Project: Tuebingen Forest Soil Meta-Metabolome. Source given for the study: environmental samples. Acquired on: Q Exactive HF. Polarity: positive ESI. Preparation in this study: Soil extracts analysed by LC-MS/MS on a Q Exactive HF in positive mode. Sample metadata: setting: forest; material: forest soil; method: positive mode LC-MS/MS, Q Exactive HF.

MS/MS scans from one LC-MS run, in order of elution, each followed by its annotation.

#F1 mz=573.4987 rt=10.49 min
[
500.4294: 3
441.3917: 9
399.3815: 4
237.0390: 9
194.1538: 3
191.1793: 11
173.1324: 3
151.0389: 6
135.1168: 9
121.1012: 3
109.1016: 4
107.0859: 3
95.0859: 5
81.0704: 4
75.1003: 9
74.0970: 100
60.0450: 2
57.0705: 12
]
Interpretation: No confident match or formula.

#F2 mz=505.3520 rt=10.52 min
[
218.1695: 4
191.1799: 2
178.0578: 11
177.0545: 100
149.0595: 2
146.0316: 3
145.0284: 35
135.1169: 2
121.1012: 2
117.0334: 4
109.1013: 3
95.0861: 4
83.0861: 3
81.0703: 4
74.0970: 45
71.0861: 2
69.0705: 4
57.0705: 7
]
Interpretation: The ion is C30H49O6+.
Annotated peaks: 57.0705: C4H9+; 69.0705: C5H9+; 145.0284: C9H5O2+; 177.0545: C10H9O3+

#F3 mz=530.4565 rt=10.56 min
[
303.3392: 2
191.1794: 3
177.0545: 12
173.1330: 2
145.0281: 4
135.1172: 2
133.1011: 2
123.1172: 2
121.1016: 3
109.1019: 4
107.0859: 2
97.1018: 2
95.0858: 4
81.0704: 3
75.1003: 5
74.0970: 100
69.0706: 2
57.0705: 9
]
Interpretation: The ion is C34H60NO3+.
Annotated peaks: 57.0705: C4H9+; 177.0545: C10H9O3+

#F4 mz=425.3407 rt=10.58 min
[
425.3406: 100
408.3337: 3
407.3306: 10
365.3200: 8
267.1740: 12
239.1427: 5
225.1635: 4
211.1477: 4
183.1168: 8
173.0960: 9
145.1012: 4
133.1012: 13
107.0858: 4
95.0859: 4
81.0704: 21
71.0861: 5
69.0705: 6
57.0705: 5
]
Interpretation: The ion is C29H45O2+. Class: Steroids and steroid derivatives.
Annotated peaks: 57.0705: C4H9+; 69.0705: C5H9+; 71.0861: C5H11+; 81.0704: C6H9+; 95.0859: C7H11+; 107.0858: C8H11+; 173.0960: C12H13O+; 183.1168: C14H15+; 211.1477: C16H19+; 225.1635: C17H21+; 239.1427: C17H19O+; 267.1740: C19H23O+; 365.3200: C27H41+ loss of C2H4O2; 407.3306: C29H43O+ loss of H2O; 425.3406: C29H45O2+ precursor

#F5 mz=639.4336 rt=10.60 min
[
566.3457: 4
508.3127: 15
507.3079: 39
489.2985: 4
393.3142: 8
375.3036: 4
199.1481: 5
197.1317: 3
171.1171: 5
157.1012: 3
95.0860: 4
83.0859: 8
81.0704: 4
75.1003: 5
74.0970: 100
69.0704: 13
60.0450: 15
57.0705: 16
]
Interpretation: Unassigned.
